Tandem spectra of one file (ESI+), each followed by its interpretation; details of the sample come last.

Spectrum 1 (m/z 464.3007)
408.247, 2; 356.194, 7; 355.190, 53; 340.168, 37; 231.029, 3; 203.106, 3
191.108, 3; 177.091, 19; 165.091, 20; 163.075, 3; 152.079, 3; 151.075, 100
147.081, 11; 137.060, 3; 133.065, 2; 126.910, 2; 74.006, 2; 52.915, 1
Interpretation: Likely formula C26H38O6 ([M+NH4]+, ion C26H42NO6+). Likely class: Dibenzylbutane lignans. Eluted at 623 s.
Fragment ions: 177.091 C11H13O2+ | 165.091 C10H13O2+ | 151.075 C9H11O2+ | 147.081 C10H11O+

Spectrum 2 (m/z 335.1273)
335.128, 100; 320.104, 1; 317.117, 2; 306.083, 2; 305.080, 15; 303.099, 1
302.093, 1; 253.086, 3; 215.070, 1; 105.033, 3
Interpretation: Putatively Isopongaflavone (C21H18O4, [M+H]+): C1=CC(C)(C)Oc2cc(OC)c3c(=O)cc(-c4ccccc4)oc3c21 Could also be pongaflavone (COc1c(-c2ccccc2)oc2c3c(ccc2c1=O)OC(C)(C)C=C3). Compound class: Phenylpropanoids and polyketides / Flavonoids. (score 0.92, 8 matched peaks). Eluted at 645 s.
Fragment ions: 335.128 C21H19O4+ precursor | 317.117 C21H17O3+ | 305.080 C19H13O4+ | 215.070 C13H11O3+ | 105.033 C7H5O+

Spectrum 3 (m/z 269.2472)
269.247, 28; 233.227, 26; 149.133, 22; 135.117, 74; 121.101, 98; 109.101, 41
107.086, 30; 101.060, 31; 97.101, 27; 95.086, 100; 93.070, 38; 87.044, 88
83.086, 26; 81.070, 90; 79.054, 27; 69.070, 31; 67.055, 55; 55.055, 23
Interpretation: The ion is C17H33O2+. Eluted at 660 s.
Fragment ions: 269.247 C17H33O2+ precursor | 233.227 C17H29+ | 135.117 C10H15+ | 121.101 C9H13+ | 109.101 C8H13+ | 107.086 C8H11+ | 101.060 C5H9O2+ | 97.101 C7H13+ | 95.086 C7H11+ | 93.070 C7H9+ | 87.044 C4H7O2+ | 83.086 C6H11+ | 81.070 C6H9+ | 79.054 C6H7+ | 69.070 C5H9+ | 67.055 C5H7+ | 55.055 C4H7+

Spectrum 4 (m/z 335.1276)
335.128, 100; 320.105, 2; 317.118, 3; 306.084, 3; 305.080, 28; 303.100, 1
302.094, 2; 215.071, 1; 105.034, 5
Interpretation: [M+H]+ of Isopongaflavone (C21H18O4); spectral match. COc1cc2c(c3oc(-c4ccccc4)cc(=O)c13)C=CC(C)(C)O2 Alternative with the same formula: pongaflavone (COc1c(-c2ccccc2)oc2c3c(ccc2c1=O)OC(C)(C)C=C3). (Phenylpropanoids and polyketides / Flavonoids). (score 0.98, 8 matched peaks). Eluted at 613 s.
Fragment ions: 335.128 C21H19O4+ precursor | 317.118 C21H17O3+ | 305.080 C19H13O4+ | 215.071 C13H11O3+ | 105.034 C7H5O+

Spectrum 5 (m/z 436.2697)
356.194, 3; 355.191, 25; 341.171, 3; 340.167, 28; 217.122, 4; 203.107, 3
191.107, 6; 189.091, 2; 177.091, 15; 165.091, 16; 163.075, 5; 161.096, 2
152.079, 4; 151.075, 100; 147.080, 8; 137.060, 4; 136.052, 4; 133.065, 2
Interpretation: C24H34O6, seen as [M+NH4]+. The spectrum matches 4-[(2R,3R)-3-[(3,4-dimethoxyphenyl)methyl]-4-methoxy-2-(methoxymethyl)butyl]-1,2-dimethoxybenzene, COCC(Cc1ccc(OC)c(OC)c1)C(COC)Cc1ccc(OC)c(OC)c1 (MSI level 2). Compound class: Lignans, neolignans and related compounds / Dibenzylbutane lignans. Eluted at 622 s.
Fragment ions: 355.191 C22H27O4+ | 340.167 C21H24O4+• | 217.122 C14H17O2+ | 203.107 C13H15O2+ | 191.107 C12H15O2+ | 189.091 C12H13O2+ | 177.091 C11H13O2+ | 165.091 C10H13O2+ | 163.075 C10H11O2+ | 161.096 C11H13O+ | 151.075 C9H11O2+ (*Cc1ccc(OC)c(OC)c1) | 147.080 C10H11O+ | 137.060 C8H9O2+ (*c1ccc(OC)c(OC)c1) | 133.065 C9H9O+

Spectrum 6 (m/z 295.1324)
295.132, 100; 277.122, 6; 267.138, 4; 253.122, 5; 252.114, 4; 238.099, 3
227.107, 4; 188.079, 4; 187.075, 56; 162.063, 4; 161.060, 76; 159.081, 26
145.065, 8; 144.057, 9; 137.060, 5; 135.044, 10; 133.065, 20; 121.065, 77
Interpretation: [M+H]+, C19H18O3, c1cc(C=CC(=O)C=Cc2ccc(OC)cc2)ccc1OC, 1,5-bis(4-methoxyphenyl)penta-1,4-dien-3-one [level 2]. Eluted at 654 s.
Fragment ions: 295.132 C19H19O3+ precursor | 277.122 C19H17O2+ | 267.138 C18H19O2+ | 253.122 C17H17O2+ | 227.107 C15H15O2+ | 187.075 C12H11O2+ (*C=CC(=O)C=Cc1ccc(OC)cc1) | 161.060 C10H9O2+ (*C(=O)C=Cc1ccc(OC)cc1) | 159.081 C11H11O+ | 145.065 C10H9O+ | 144.057 C10H8O+• | 137.060 C8H9O2+ | 135.044 C8H7O2+ | 133.065 C9H9O+ (*C=Cc1ccc(OC)cc1) | 121.065 C8H9O+

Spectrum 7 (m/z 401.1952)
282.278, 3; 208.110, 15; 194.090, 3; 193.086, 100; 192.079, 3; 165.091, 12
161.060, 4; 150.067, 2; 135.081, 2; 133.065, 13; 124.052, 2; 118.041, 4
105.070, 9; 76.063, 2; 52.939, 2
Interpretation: Neutral formula C23H30O7 ([M+H-H2O]+); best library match 2-(4-Allyl-2,6-dimethoxyphenoxy)-1-(3,4,5-trimethoxyphenyl)-1-propanol, SMILES C=CCc1cc(OC)c(OC(C)C(O)c2cc(OC)c(OC)c(OC)c2)c(OC)c1. (Lignans, neolignans and related compounds). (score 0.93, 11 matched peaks). Eluted at 630 s.
Fragment ions: 208.110 C12H16O3+• | 193.086 C11H13O3+ (*Oc1c(OC)cc(CC=C)cc1OC) | 165.091 C10H13O2+ | 161.060 C10H9O2+ | 135.081 C9H11O+ | 133.065 C9H9O+ | 105.070 C8H9+

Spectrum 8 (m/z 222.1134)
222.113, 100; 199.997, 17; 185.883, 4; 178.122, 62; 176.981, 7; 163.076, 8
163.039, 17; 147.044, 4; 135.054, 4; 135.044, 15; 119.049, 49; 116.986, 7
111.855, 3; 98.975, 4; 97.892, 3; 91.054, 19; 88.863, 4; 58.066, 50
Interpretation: The ion is C12H16NO3+. Eluted at 640 s.
Chance of each structure for C12H16NO3 [M]+: 0.09 C[N+](C)(C)CC(=O)c1ccc(C(=O)O)cc1 (in silico) | 0.07 C[N+](C)(C)C(C(=O)O)C(=O)c1ccccc1 (in silico) | 0.84 not listed
Fragment ions: 222.113 C12H16NO3+ precursor | 178.122 C11H16NO+ | 163.076 C10H11O2+ | 163.039 C9H7O3+ | 147.044 C9H7O2+ | 135.044 C8H7O2+ | 119.049 C8H7O+ | 91.054 C7H7+ | 58.066 C3H8N+

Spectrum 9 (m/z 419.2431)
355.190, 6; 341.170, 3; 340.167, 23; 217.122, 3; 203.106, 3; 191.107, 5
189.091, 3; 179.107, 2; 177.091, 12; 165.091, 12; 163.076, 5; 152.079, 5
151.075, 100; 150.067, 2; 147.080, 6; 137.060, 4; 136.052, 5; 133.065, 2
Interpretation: Level 2: 4-[(2R,3R)-3-[(3,4-dimethoxyphenyl)methyl]-4-methoxy-2-(methoxymethyl)butyl]-1,2-dimethoxybenzene | C24H34O6 | [M+H]+ | COCC(Cc1ccc(OC)c(OC)c1)C(COC)Cc1ccc(OC)c(OC)c1. (Dibenzylbutane lignans). Eluted at 624 s.
Fragment ions: 355.190 C22H27O4+ | 340.167 C21H24O4+• | 217.122 C14H17O2+ | 203.106 C13H15O2+ | 191.107 C12H15O2+ | 189.091 C12H13O2+ | 179.107 C11H15O2+ | 177.091 C11H13O2+ | 165.091 C10H13O2+ | 163.076 C10H11O2+ | 151.075 C9H11O2+ (*Cc1ccc(OC)c(OC)c1) | 147.080 C10H11O+ | 137.060 C8H9O2+ (*c1ccc(OC)c(OC)c1) | 133.065 C9H9O+

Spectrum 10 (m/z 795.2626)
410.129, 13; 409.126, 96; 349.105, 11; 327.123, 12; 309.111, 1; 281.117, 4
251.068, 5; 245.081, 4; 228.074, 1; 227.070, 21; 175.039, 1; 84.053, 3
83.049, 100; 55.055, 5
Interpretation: The ion is C42H44NaO14+. Likely class: Coumarins and derivatives. Eluted at 647 s.
Fragment ions: 409.126 C21H22NaO7+ | 349.105 C19H18NaO5+ | 327.123 C19H19O5+ | 281.117 C18H17O3+ | 251.068 C14H12NaO3+ | 245.081 C14H13O4+ | 227.070 C14H11O3+ | 83.049 C5H7O+ | 55.055 C4H7+

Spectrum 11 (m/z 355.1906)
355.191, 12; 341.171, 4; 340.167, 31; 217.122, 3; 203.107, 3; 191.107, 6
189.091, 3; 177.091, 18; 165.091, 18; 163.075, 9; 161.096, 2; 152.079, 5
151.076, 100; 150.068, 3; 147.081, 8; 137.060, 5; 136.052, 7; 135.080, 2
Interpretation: The ion is C22H27O4+. May be an in-source fragment of scan 5. Eluted at 623 s.
Fragment ions: 355.191 C22H27O4+ precursor | 340.167 C21H24O4+• | 191.107 C12H15O2+ | 177.091 C11H13O2+ | 165.091 C10H13O2+ | 163.075 C10H11O2+ | 151.076 C9H11O2+ | 147.081 C10H11O+ | 137.060 C8H9O2+

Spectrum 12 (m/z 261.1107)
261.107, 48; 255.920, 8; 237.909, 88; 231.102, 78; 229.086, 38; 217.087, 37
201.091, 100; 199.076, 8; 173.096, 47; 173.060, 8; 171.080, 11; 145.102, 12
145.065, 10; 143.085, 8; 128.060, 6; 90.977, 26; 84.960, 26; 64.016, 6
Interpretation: The ion is C15H17O4+. Eluted at 626 s.
Chance of each structure: 0.15 Antrocamphin O, C=C(C)C#Cc1c(C)c(OC)c2c(c1OC)OCO2 as [M+H]+ | 0.04 COCOc1cc2c(c(OC)c1C=O)C=CC(C)(C)O2 as [M+H-H2O]+ | 0.03 Benzocamphorin B, C=C(C)C#Cc1c(C)c(OC)c(OC)c2c1OCO2 as [M+H]+ | 0.03 COCOc1cc(OC)c2c(c1C=O)OC(C)(C)C=C2 as [M+H-H2O]+ | 0.75 not listed
Fragment ions: 231.102 C14H15O3+ | 229.086 C14H13O3+ | 217.087 C13H13O3+ | 201.091 C13H13O2+ | 199.076 C13H11O2+ | 173.096 C12H13O+ | 173.060 C11H9O2+ | 171.080 C12H11O+ | 145.102 C11H13+ | 145.065 C10H9O+ | 143.085 C11H11+

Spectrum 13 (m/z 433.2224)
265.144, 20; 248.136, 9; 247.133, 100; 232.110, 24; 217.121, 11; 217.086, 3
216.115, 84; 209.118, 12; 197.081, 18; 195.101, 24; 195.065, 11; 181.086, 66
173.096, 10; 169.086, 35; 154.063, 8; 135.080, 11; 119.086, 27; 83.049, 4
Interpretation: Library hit: 3,4-dimethyl-2,5-bis(3,4,5-trimethoxyphenyl)oxolane; C24H32O7; [M+H]+; COc1cc(C2OC(c3cc(OC)c(OC)c(OC)c3)C(C)C2C)cc(OC)c1OC. (Lignans, neolignans and related compounds > Furanoid lignans). Eluted at 657 s.
Fragment ions: 265.144 C15H21O4+ (*C1OC(c2cc(OC)c(OC)c(OC)c2)C(C)C1C) | 247.133 C15H19O3+ | 232.110 C14H16O3+• | 217.086 C13H13O3+ | 216.115 C14H16O2+• | 209.118 C12H17O3+ | 197.081 C10H13O4+ | 195.101 C11H15O3+ | 195.065 C10H11O4+ | 181.086 C10H13O3+ | 173.096 C12H13O+ | 169.086 C9H13O3+ (*c1cc(OC)c(OC)c(OC)c1)

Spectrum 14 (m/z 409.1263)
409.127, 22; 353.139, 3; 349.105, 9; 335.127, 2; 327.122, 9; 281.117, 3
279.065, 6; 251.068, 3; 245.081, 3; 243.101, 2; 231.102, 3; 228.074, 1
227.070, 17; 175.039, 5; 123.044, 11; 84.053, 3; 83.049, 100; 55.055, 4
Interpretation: The ion is C21H22NaO7+. Likely class: Coumarins and derivatives. May be an in-source fragment of scan 10. Eluted at 645 s.
Fragment ions: 409.127 C21H22NaO7+ precursor | 349.105 C19H18NaO5+ | 327.122 C19H19O5+ | 279.065 C17H11O4+ | 227.070 C14H11O3+ | 175.039 C10H7O3+ | 123.044 C7H7O2+ | 83.049 C5H7O+

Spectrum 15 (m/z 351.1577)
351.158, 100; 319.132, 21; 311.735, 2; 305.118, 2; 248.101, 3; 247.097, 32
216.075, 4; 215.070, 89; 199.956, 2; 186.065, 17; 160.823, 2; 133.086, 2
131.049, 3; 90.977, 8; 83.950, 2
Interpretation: The ion is C22H23O4+. Eluted at 643 s.
Fragment ions: 351.158 C22H23O4+ precursor | 319.132 C21H19O3+ | 247.097 C14H15O4+ | 215.070 C13H11O3+

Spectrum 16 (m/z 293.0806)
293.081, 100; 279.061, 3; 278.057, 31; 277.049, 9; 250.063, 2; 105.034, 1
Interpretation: karanjin, C18H12O4, [M+H]+, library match (level 2). SMILES COc1c(-c2ccccc2)oc2c(ccc3occc32)c1=O. (Phenylpropanoids and polyketides / Flavonoids). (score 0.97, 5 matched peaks). Eluted at 610 s.
Fragment ions: 293.081 C18H13O4+ precursor | 278.057 C17H10O4+• | 277.049 C17H9O4+ | 105.034 C7H5O+

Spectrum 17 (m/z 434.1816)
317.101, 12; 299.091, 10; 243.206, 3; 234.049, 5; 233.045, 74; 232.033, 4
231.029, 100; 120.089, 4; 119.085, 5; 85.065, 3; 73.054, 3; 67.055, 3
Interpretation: Likely formula C22H24O8 ([M+NH4]+, ion C22H28NO8+). Likely class: Coumarins and derivatives. Eluted at 608 s.
Fragment ions: 317.101 C17H17O6+ | 299.091 C17H15O5+ | 233.045 C12H9O5+ | 231.029 C12H7O5+ | 119.085 C9H11+

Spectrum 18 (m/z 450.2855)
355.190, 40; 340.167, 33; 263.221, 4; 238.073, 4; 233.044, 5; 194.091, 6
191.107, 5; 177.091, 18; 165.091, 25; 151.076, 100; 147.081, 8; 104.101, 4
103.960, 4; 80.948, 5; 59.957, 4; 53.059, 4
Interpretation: Likely formula C25H36O6 ([M+NH4]+, ion C25H40NO6+). Likely class: Dibenzylbutane lignans. Eluted at 621 s.
Fragment ions: 355.190 C22H27O4+ | 263.221 C14H31O4+ | 233.044 C12H9O5+ | 191.107 C12H15O2+ | 177.091 C11H13O2+ | 165.091 C10H13O2+ | 151.076 C9H11O2+ | 147.081 C10H11O+

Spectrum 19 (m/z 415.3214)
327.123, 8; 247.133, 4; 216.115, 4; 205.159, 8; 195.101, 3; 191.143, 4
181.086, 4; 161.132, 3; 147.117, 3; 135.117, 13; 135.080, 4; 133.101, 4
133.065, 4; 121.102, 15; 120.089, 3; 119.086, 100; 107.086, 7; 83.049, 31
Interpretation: The ion is C27H43O3+. Eluted at 654 s.
Fragment ions: 205.159 C14H21O+ | 191.143 C13H19O+ | 181.086 C10H13O3+ | 135.117 C10H15+ | 135.080 C9H11O+ | 121.102 C9H13+ | 119.086 C9H11+ | 107.086 C8H11+ | 83.049 C5H7O+

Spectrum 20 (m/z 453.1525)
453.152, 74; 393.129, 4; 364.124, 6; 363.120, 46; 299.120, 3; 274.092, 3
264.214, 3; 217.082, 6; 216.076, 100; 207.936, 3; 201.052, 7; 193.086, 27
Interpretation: Likely formula C23H26O8 ([M+Na]+, ion C23H26NaO8+). Likely class: Benzene and substituted derivatives. Eluted at 622 s.
Chance of each structure for C23H26O8 [M+Na]+: 0.09 C=CCc1cc(OC)c(OC(CO)C(OC(C)=O)c2ccc3c(c2)OCO3)c(OC)c1 (in silico) | 0.04 C=CCc1cc(OC)c(OC(C)C(OC(C)=O)c2cc(O)c3c(c2)OCO3)c(OC)c1 (in silico) | 0.03 C=CCc1cc(OC)c(OC(C)C(OC(C)=O)c2cc3c(cc2O)OCO3)c(OC)c1 (in silico) | 0.84 not listed
Fragment ions: 453.152 C23H26NaO8+ precursor | 363.120 C20H20NaO5+ | 216.076 C11H13NaO3+• | 201.052 C10H10NaO3+ | 193.086 C11H13O3+

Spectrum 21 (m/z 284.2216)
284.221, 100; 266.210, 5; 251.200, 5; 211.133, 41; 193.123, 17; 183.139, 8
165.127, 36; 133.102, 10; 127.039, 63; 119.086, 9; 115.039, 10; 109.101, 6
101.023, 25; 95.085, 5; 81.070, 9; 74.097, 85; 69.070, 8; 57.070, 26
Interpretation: The ion is C16H30NO3+. Eluted at 606 s.
Fragment ions: 284.221 C16H30NO3+ precursor | 211.133 C12H19O3+ | 183.139 C11H19O2+ | 165.127 C11H17O+ | 133.102 C10H13+ | 127.039 C6H7O3+ | 119.086 C9H11+ | 115.039 C5H7O3+ | 109.101 C8H13+ | 101.023 C4H5O3+ | 95.085 C7H11+ | 81.070 C6H9+ | 74.097 C4H12N+ | 69.070 C5H9+ | 57.070 C4H9+

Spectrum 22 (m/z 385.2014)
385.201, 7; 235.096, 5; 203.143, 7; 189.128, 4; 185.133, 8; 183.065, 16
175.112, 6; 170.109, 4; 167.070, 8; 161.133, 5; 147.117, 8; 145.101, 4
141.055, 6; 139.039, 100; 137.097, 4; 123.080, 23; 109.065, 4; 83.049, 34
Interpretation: The ion is C23H29O5+. Eluted at 605 s.
Fragment ions: 385.201 C23H29O5+ precursor | 235.096 C13H15O4+ | 203.143 C14H19O+ | 185.133 C14H17+ | 183.065 C9H11O4+ | 175.112 C12H15O+ | 167.070 C9H11O3+ | 161.133 C12H17+ | 147.117 C11H15+ | 141.055 C7H9O3+ | 139.039 C7H7O3+ | 137.097 C9H13O+ | 123.080 C8H11O+ | 109.065 C7H9O+ | 83.049 C5H7O+

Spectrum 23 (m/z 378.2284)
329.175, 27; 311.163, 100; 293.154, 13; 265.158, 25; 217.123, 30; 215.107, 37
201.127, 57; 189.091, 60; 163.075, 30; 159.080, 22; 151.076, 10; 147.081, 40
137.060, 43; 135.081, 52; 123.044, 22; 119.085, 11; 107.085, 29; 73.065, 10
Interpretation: Likely formula C21H28O5 ([M+NH4]+, ion C21H32NO5+). Eluted at 636 s.
Chance of each structure for C21H28O5 [M+NH4]+: 0.08 COC1(CC(C)=CCCC(C)=CC2CC(C)=CC(=O)O2)C=C(C)C(=O)O1 (in silico) | 0.04 COC1(CC(C)=CCCC(C)=CCC(O)c2ccoc2)C=C(C)C(=O)O1 (in silico) | 0.88 not listed
Fragment ions: 329.175 C20H25O4+ | 311.163 C20H23O3+ | 293.154 C20H21O2+ | 265.158 C19H21O+ | 217.123 C14H17O2+ | 215.107 C14H15O2+ | 201.127 C14H17O+ | 189.091 C12H13O2+ | 163.075 C10H11O2+ | 159.080 C11H11O+ | 151.076 C9H11O2+ | 147.081 C10H11O+ | 137.060 C8H9O2+ | 135.081 C9H11O+ | 123.044 C7H7O2+ | 119.085 C9H11+ | 107.085 C8H11+ | 73.065 C4H9O+

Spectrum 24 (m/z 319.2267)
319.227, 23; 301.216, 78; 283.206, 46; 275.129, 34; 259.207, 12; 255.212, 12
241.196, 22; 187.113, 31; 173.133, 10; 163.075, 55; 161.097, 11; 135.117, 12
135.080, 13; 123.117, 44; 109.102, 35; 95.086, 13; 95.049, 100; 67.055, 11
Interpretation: The ion is C20H31O3+. Eluted at 633 s.
Fragment ions: 319.227 C20H31O3+ precursor | 301.216 C20H29O2+ | 283.206 C20H27O+ | 259.207 C18H27O+ | 255.212 C19H27+ | 241.196 C18H25+ | 187.113 C13H15O+ | 173.133 C13H17+ | 163.075 C10H11O2+ | 161.097 C11H13O+ | 135.117 C10H15+ | 135.080 C9H11O+ | 123.117 C9H15+ | 109.102 C8H13+ | 95.086 C7H11+ | 95.049 C6H7O+ | 67.055 C5H7+

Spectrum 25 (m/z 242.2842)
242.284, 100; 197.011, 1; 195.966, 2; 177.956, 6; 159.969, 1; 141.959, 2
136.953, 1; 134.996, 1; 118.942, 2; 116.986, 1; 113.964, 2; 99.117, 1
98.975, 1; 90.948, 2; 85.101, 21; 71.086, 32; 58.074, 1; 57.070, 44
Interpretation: The ion is C16H36N+. Likely class: Organonitrogen compounds. Eluted at 652 s.
Fragment ions: 242.284 C16H36N+ precursor | 85.101 C6H13+ | 71.086 C5H11+ | 57.070 C4H9+

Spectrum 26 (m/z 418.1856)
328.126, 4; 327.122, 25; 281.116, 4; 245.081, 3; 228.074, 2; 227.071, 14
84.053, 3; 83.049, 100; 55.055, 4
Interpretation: Likely formula C22H24O7 ([M+NH4]+, ion C22H28NO7+). Likely class: Coumarins and derivatives. Eluted at 647 s.
Chance of each structure for C22H24O7 [M+NH4]+: 0.17 CCC(=O)OC1c2c(ccc3ccc(=O)oc23)OC(C)(C)C1OC(=O)C=C(C)C (in silico) | 0.05 CC=C(C)C(=O)OC1C(OC(=O)CC)c2c(ccc3ccc(=O)oc23)OC1(C)C (in silico) | 0.78 not listed
Fragment ions: 327.122 C19H19O5+ | 227.071 C14H11O3+ | 83.049 C5H7O+

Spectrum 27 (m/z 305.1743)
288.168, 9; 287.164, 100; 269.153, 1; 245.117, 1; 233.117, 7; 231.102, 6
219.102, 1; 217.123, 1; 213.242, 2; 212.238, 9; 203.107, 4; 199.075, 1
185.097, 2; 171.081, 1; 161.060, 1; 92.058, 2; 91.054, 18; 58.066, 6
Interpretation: C18H24O4, [M+H]+: 4-methoxy-6-pentyl-2-prop-1-en-2-yl-2,3-dihydro-1-benzofuran-7-carboxylic acid or an isomer (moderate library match). C=C(C)C1Cc2c(OC)cc(CCCCC)c(C(=O)O)c2O1. Compound class: Benzenoids > Benzene and substituted derivatives. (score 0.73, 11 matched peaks). Eluted at 639 s.
Fragment ions: 287.164 C18H23O3+ | 269.153 C18H21O2+ | 233.117 C14H17O3+ | 231.102 C14H15O3+ | 219.102 C13H15O3+ | 217.123 C14H17O2+ | 203.107 C13H15O2+ | 185.097 C13H13O+ | 171.081 C12H11O+ | 161.060 C10H9O2+ | 91.054 C7H7+

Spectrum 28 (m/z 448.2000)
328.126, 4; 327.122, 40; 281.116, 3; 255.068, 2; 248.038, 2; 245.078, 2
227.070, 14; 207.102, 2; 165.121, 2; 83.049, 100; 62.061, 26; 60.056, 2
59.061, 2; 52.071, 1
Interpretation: The ion is C23H30NO8+. Likely class: Coumarins and derivatives. Eluted at 652 s.
Fragment ions: 327.122 C19H19O5+ | 227.070 C14H11O3+ | 83.049 C5H7O+

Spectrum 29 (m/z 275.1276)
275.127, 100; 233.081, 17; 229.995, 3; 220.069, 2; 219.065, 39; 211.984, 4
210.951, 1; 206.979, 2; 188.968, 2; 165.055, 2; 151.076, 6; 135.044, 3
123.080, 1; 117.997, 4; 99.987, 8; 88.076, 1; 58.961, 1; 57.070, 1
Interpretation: Likely formula C16H18O4 ([M+H]+, ion C16H19O4+). Eluted at 658 s.
Fragment ions: 275.127 C16H19O4+ precursor | 233.081 C13H13O4+ | 219.065 C12H11O4+ | 165.055 C9H9O3+ | 151.076 C9H11O2+ | 135.044 C8H7O2+

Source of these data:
MS platform: Q-Exactive plus
Preparation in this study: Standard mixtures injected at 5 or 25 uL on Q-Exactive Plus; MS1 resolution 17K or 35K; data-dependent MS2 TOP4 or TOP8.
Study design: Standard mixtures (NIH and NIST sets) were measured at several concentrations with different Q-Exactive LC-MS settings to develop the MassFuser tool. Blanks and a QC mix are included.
This injection: method: MS1 resolution 17K, TOP4; run type: standard; dose: concentration level 2; material: NIH standard mixture
Study: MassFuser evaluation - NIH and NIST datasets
